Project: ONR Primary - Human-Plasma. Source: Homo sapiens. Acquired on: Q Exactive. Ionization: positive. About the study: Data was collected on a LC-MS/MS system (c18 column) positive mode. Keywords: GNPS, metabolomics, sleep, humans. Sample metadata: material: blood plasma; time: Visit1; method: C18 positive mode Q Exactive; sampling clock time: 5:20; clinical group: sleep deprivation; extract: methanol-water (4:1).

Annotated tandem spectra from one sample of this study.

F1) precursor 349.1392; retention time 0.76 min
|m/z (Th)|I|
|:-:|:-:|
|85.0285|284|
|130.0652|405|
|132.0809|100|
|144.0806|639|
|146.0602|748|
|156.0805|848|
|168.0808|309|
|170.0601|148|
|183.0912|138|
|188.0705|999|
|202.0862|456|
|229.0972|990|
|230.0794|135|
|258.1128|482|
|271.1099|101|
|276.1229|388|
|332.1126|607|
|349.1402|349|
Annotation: Likely formula C17H20N2O6 ([M+H]+, ion C17H21N2O6+).
Peak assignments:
m/z 85.0285 C4H5O2+
m/z 130.0652 C9H8N+
m/z 132.0809 C9H10N+
m/z 144.0806 C10H10N+
m/z 146.0602 C9H8NO+
m/z 156.0805 C11H10N+
m/z 168.0808 C12H10N+
m/z 170.0601 C11H8NO+
m/z 183.0912 C12H11N2+
m/z 188.0705 C11H10NO2+
m/z 202.0862 C12H12NO2+
m/z 229.0972 C13H13N2O2+
m/z 258.1128 C15H16NO3+ (C2H5NO3 lost)
m/z 276.1229 C15H18NO4+ (C2H3NO2 lost)
m/z 332.1126 C17H18NO6+ (NH3 lost)
m/z 349.1402 C17H21N2O6+ (precursor)

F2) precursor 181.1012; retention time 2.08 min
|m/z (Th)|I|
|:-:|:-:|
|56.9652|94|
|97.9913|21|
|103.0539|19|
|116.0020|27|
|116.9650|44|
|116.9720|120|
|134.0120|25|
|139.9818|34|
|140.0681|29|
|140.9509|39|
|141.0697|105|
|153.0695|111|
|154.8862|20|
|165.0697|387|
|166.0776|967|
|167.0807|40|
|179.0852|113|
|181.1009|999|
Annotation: Composition C14H13+; not identified further.
Peak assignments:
m/z 141.0697 C11H9+ (C3H4 lost)
m/z 153.0695 C12H9+ (C2H4 lost)
m/z 165.0697 C13H9+ (CH4 lost)
m/z 166.0776 C13H10+•
m/z 181.1009 C14H13+ (precursor)

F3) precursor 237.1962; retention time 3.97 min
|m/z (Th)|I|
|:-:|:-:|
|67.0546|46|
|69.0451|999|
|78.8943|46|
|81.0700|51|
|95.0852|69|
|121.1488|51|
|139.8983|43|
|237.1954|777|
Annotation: Likely formula C14H24N2O ([M+H]+, ion C14H25N2O+).
Peak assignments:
m/z 67.0546 C5H7+
m/z 69.0451 C3H5N2+
m/z 81.0700 C6H9+
m/z 95.0852 C7H11+
m/z 237.1954 C14H25N2O+ (precursor)

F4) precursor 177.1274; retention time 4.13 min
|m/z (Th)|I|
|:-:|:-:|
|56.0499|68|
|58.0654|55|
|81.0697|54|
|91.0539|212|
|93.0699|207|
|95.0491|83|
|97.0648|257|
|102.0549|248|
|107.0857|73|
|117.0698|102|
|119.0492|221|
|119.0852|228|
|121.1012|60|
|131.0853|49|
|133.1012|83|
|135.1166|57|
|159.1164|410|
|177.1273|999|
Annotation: Composition C12H17O+; not identified further.
Peak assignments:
m/z 81.0697 C6H9+ (C6H8O lost)
m/z 91.0539 C7H7+ (C5H10O lost)
m/z 93.0699 C7H9+ (C5H8O lost)
m/z 95.0491 C6H7O+ (C6H10 lost)
m/z 97.0648 C6H9O+ (C6H8 lost)
m/z 107.0857 C8H11+ (C4H6O lost)
m/z 117.0698 C9H9+ (C3H8O lost)
m/z 119.0492 C8H7O+ (C4H10 lost)
m/z 119.0852 C9H11+ (C3H6O lost)
m/z 121.1012 C9H13+ (C3H4O lost)
m/z 131.0853 C10H11+ (C2H6O lost)
m/z 133.1012 C10H13+ (C2H4O lost)
m/z 135.1166 C10H15+ (C2H2O lost)
m/z 159.1164 C12H15+ (H2O lost)
m/z 177.1273 C12H17O+ (precursor)

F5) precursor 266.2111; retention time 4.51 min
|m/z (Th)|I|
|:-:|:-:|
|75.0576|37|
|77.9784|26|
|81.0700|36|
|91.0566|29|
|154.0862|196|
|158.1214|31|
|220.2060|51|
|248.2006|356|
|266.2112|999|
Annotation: Composition C16H28NO2+; not identified further.
Peak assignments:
m/z 81.0700 C6H9+
m/z 154.0862 C8H12NO2+
m/z 220.2060 C15H26N+ (CH2O2 lost)
m/z 248.2006 C16H26NO+ (H2O lost)
m/z 266.2112 C16H28NO2+ (precursor)

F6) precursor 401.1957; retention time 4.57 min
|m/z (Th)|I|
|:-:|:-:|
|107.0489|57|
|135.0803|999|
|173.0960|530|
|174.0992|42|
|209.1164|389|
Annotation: Ion formula probably C23H29O6+. Likely class: Benzene and substituted derivatives.
Peak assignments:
m/z 107.0489 C7H7O+
m/z 135.0803 C9H11O+
m/z 173.0960 C12H13O+
m/z 209.1164 C12H17O3+

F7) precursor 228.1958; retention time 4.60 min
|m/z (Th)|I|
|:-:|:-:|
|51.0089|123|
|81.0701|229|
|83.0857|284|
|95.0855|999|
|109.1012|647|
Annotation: Composition C13H26NO2+; not identified further.
Peak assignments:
m/z 81.0701 C6H9+
m/z 83.0857 C6H11+
m/z 95.0855 C7H11+
m/z 109.1012 C8H13+

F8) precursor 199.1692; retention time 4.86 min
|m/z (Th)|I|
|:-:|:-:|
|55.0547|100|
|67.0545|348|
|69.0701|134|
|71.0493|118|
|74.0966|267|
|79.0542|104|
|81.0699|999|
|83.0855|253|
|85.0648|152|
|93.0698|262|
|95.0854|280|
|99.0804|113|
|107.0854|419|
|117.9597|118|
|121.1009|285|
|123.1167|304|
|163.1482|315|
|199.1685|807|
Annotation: Composition C12H23O2+; not identified further.
Peak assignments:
m/z 55.0547 C4H7+
m/z 67.0545 C5H7+
m/z 69.0701 C5H9+
m/z 71.0493 C4H7O+
m/z 79.0542 C6H7+
m/z 81.0699 C6H9+
m/z 83.0855 C6H11+
m/z 85.0648 C5H9O+
m/z 93.0698 C7H9+
m/z 95.0854 C7H11+
m/z 99.0804 C6H11O+
m/z 107.0854 C8H11+ (C4H12O2 lost)
m/z 121.1009 C9H13+ (C3H10O2 lost)
m/z 123.1167 C9H15+ (C3H8O2 lost)
m/z 163.1482 C12H19+ (2 H2O lost)
m/z 199.1685 C12H23O2+ (precursor)

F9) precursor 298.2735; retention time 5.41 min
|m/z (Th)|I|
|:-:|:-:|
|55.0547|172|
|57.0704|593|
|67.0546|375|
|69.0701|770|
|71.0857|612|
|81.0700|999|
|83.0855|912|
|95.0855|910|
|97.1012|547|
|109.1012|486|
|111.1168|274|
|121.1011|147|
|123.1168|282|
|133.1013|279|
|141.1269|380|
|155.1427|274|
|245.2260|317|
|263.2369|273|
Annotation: Composition C18H36NO2+; not identified further.
Peak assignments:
m/z 55.0547 C4H7+
m/z 57.0704 C4H9+
m/z 67.0546 C5H7+
m/z 69.0701 C5H9+
m/z 71.0857 C5H11+
m/z 81.0700 C6H9+
m/z 83.0855 C6H11+
m/z 95.0855 C7H11+
m/z 97.1012 C7H13+
m/z 109.1012 C8H13+
m/z 111.1168 C8H15+
m/z 121.1011 C9H13+
m/z 123.1168 C9H15+
m/z 133.1013 C10H13+
m/z 141.1269 C9H17O+
m/z 155.1427 C10H19O+
m/z 245.2260 C18H29+ (2 H2O + NH3 lost)
m/z 263.2369 C18H31O+ (H2O + NH3 lost)

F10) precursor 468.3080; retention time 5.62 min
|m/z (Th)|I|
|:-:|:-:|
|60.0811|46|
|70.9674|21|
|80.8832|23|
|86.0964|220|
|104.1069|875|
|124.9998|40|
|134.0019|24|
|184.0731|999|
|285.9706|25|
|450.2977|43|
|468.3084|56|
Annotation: [M+H]+ of LPC 14:0, C22H46NO7P (rule-based lipid annotation).
Peak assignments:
m/z 60.0811 C3H10N+
m/z 86.0964 C5H12N+
m/z 104.1069 C5H14NO+
m/z 184.0731 C5H15NO4P+
m/z 450.2977 C22H45NO6P+ (H2O lost)
m/z 468.3084 C22H47NO7P+ (precursor)

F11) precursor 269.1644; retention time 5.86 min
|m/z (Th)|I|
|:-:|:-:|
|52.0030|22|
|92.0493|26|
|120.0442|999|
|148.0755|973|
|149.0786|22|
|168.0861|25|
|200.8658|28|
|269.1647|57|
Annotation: C17H20N2O, seen as [M+H]+; assigned to 1,3-diethyldiphenylurea, CCN(C(=O)N(CC)c1ccccc1)c1ccccc1. Likely class: Benzene and substituted derivatives.
Peak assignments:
m/z 120.0442 C7H6NO+
m/z 148.0755 C9H10NO+ (*C(=O)N(CC)c1ccccc1)
m/z 269.1647 C17H21N2O+ (precursor)
Structure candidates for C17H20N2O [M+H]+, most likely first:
1,3-diethyldiphenylurea, CCN(C(=O)N(CC)c1ccccc1)c1ccccc1 0.94
other 0.06

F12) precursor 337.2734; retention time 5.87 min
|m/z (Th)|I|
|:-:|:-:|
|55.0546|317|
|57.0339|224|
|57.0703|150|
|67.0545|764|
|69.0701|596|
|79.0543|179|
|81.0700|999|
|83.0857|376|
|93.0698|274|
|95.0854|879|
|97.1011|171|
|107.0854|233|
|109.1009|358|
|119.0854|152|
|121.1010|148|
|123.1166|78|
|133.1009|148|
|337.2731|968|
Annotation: Composition C21H37O3+; not identified further.
Peak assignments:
m/z 55.0546 C4H7+
m/z 57.0339 C3H5O+
m/z 57.0703 C4H9+
m/z 67.0545 C5H7+
m/z 69.0701 C5H9+
m/z 79.0543 C6H7+
m/z 81.0700 C6H9+
m/z 83.0857 C6H11+
m/z 93.0698 C7H9+
m/z 95.0854 C7H11+
m/z 97.1011 C7H13+
m/z 107.0854 C8H11+
m/z 109.1009 C8H13+
m/z 119.0854 C9H11+
m/z 121.1010 C9H13+
m/z 123.1166 C9H15+
m/z 133.1009 C10H13+
m/z 337.2731 C21H37O3+ (precursor)

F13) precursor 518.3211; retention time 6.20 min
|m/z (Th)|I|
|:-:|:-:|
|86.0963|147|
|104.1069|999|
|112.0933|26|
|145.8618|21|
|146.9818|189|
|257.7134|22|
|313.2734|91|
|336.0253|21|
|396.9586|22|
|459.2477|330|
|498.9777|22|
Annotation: [M+Na]+ of LPC 16:0, C24H50NO7P; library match, given at the level the spectrum supports.
Peak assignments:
m/z 86.0963 C5H12N+
m/z 104.1069 C5H14NO+
m/z 146.9818 C2H5NaO4P+
m/z 313.2734 C19H37O3+
m/z 459.2477 C21H41NaO7P+ (C3H9N lost)

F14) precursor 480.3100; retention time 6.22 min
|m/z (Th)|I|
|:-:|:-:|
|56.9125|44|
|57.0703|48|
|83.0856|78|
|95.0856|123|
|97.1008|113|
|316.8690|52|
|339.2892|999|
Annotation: Lipid: LPE 18:1 (C23H46NO7P, [M+H]+).
Peak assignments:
m/z 57.0703 C4H9+
m/z 83.0856 C6H11+
m/z 95.0856 C7H11+
m/z 97.1008 C7H13+
m/z 339.2892 C21H39O3+

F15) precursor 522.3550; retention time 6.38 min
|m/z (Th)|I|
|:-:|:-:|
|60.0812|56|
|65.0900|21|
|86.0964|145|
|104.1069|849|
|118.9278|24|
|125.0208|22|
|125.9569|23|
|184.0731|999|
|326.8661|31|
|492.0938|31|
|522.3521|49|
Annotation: Lipid: LPC 18:1 (C26H52NO7P, [M+H]+).
Peak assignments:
m/z 60.0812 C3H10N+
m/z 86.0964 C5H12N+
m/z 104.1069 C5H14NO+
m/z 184.0731 C5H15NO4P+
m/z 522.3521 C26H53NO7P+ (precursor)

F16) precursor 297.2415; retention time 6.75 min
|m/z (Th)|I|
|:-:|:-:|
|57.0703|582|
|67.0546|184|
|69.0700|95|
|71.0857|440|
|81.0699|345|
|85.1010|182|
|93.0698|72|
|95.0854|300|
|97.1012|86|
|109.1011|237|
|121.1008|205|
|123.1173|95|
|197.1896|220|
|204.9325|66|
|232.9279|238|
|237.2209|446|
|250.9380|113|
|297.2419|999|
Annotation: Composition C18H33O3+; not identified further.
Peak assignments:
m/z 57.0703 C4H9+
m/z 67.0546 C5H7+
m/z 69.0700 C5H9+
m/z 71.0857 C5H11+
m/z 81.0699 C6H9+
m/z 85.1010 C6H13+
m/z 93.0698 C7H9+
m/z 95.0854 C7H11+
m/z 97.1012 C7H13+
m/z 109.1011 C8H13+
m/z 121.1008 C9H13+
m/z 123.1173 C9H15+
m/z 197.1896 C13H25O+
m/z 237.2209 C16H29O+ (C2H4O2 lost)
m/z 297.2419 C18H33O3+ (precursor)

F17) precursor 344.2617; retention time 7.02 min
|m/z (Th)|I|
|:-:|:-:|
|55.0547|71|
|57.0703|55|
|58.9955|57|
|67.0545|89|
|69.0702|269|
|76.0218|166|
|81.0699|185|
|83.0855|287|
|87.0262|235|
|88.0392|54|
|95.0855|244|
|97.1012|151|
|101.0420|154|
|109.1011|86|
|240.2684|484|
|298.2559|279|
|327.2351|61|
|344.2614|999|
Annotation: Likely formula C19H37NO2S ([M+H]+, ion C19H38NO2S+). Likely class: Carboxylic acids and derivatives.
Peak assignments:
m/z 55.0547 C4H7+
m/z 57.0703 C4H9+
m/z 58.9955 C2H3S+
m/z 67.0545 C5H7+
m/z 69.0702 C5H9+
m/z 76.0218 C2H6NS+
m/z 81.0699 C6H9+
m/z 83.0855 C6H11+
m/z 87.0262 C4H7S+
m/z 88.0392 C3H6NO2+
m/z 95.0855 C7H11+
m/z 97.1012 C7H13+
m/z 101.0420 C5H9S+
m/z 109.1011 C8H13+
m/z 240.2684 C16H34N+
m/z 298.2559 C18H36NS+ (CH2O2 lost)
m/z 327.2351 C19H35O2S+ (NH3 lost)
m/z 344.2614 C19H38NO2S+ (precursor)
Structure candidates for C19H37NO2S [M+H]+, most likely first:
CCCCCCCCCCCCCCCC1NC(C(=O)O)CS1 (in silico) 0.21
other 0.79

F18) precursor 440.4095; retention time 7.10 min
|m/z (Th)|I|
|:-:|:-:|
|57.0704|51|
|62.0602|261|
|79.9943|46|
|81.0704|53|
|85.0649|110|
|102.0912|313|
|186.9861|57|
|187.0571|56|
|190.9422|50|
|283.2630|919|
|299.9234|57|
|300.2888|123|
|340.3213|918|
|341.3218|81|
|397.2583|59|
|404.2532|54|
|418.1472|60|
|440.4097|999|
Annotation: Likely formula C27H53NO3 ([M+H]+, ion C27H54NO3+).
Peak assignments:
m/z 57.0704 C4H9+
m/z 62.0602 C2H8NO+
m/z 81.0704 C6H9+
m/z 85.0649 C5H9O+
m/z 102.0912 C5H12NO+
m/z 283.2630 C18H35O2+
m/z 300.2888 C18H38NO2+
m/z 340.3213 C21H42NO2+
m/z 440.4097 C27H54NO3+ (precursor)
Structure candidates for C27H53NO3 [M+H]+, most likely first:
CCCCCCCCCCCCCCCC(=O)OCCN1C(C)(C)CC(O)CC1(C)C (in silico) 0.20
other 0.80

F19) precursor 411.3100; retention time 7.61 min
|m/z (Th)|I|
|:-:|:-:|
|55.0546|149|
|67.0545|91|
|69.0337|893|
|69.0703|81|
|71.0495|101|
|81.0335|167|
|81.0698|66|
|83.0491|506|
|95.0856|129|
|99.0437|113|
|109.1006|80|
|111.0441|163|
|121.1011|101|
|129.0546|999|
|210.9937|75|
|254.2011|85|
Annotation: Composition C24H43O5+; not identified further.
Peak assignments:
m/z 55.0546 C4H7+
m/z 67.0545 C5H7+
m/z 69.0337 C4H5O+
m/z 69.0703 C5H9+
m/z 71.0495 C4H7O+
m/z 81.0335 C5H5O+
m/z 81.0698 C6H9+
m/z 83.0491 C5H7O+
m/z 95.0856 C7H11+
m/z 99.0437 C5H7O2+
m/z 109.1006 C8H13+
m/z 111.0441 C6H7O2+
m/z 121.1011 C9H13+
m/z 129.0546 C6H9O3+
Structure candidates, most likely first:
Sorbitan monooleate, CCCCCCCCC=CCCCCCCCC(=O)OCC(O)C1OCC(O)C1O as [M+H-H2O]+ 0.30
CCCCCCCCC=CCCCCCCCC(=O)OC1COC2C(O)COC12 as [M+H]+ 0.15
CCCCCCCCC=CCCCCCCCC(=O)OC(CO)C1OCC(O)C1O as [M+H-H2O]+ 0.04
other 0.51

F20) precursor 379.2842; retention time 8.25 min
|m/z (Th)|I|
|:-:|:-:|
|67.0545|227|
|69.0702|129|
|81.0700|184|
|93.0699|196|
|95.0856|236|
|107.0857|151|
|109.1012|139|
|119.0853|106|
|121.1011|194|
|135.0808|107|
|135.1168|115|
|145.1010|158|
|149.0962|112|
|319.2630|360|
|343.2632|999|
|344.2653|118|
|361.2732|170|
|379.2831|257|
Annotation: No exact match. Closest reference: FA 18:2;O3 ([M+H-H2O]+ 311.2217), shifted by +68.0626 (+C5H8). (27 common, 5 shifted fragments) Ion formula C23H39O4+. The link is tentative.
Peak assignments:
m/z 67.0545 C5H7+
m/z 69.0702 C5H9+
m/z 81.0700 C6H9+
m/z 93.0699 C7H9+
m/z 95.0856 C7H11+
m/z 107.0857 C8H11+
m/z 109.1012 C8H13+
m/z 119.0853 C9H11+
m/z 121.1011 C9H13+
m/z 135.0808 C9H11O+
m/z 135.1168 C10H15+
m/z 145.1010 C11H13+
m/z 149.0962 C10H13O+
m/z 343.2632 C23H35O2+ (2 H2O lost)
m/z 361.2732 C23H37O3+ (H2O lost)
m/z 379.2831 C23H39O4+ (precursor)

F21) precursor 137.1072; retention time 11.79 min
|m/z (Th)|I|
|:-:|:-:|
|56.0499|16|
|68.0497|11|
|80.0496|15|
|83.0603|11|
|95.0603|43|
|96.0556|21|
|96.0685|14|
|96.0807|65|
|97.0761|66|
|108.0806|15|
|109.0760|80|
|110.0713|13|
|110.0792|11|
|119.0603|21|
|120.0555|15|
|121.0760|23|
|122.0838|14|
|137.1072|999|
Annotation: Composition C8H13N2+; not identified further.
Peak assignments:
m/z 56.0499 C3H6N+ (C5H7N lost)
m/z 68.0497 C4H6N+ (C4H7N lost)
m/z 80.0496 C5H6N+ (C3H7N lost)
m/z 83.0603 C4H7N2+ (C4H6 lost)
m/z 95.0603 C5H7N2+ (C3H6 lost)
m/z 96.0807 C6H10N+ (C2H3N lost)
m/z 97.0761 C5H9N2+ (C3H4 lost)
m/z 108.0806 C7H10N+ (CH3N lost)
m/z 109.0760 C6H9N2+ (C2H4 lost)
m/z 121.0760 C7H9N2+ (CH4 lost)
m/z 122.0838 C7H10N2+•
m/z 137.1072 C8H13N2+ (precursor)

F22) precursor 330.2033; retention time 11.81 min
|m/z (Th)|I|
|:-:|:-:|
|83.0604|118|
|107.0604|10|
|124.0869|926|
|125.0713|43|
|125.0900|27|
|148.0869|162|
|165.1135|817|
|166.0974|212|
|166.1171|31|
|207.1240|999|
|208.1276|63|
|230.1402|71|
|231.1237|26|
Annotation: Composition C16H24N7O+; not identified further. This ion alone may not settle the call.
Peak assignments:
m/z 83.0604 C4H7N2+
m/z 124.0869 C6H10N3+
m/z 125.0713 C6H9N2O+
m/z 148.0869 C8H10N3+
m/z 165.1135 C8H13N4+
m/z 166.0974 C8H12N3O+
m/z 207.1240 C10H15N4O+
m/z 230.1402 C12H16N5+

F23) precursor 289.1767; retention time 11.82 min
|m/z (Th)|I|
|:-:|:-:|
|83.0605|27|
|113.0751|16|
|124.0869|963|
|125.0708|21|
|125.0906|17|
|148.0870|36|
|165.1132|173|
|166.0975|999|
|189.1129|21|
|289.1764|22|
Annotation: Likely formula C14H20N6O ([M+H]+, ion C14H21N6O+).
Peak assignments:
m/z 124.0869 C6H10N3+
m/z 165.1132 C8H13N4+
m/z 166.0975 C8H12N3O+
m/z 289.1764 C14H21N6O+ (precursor)
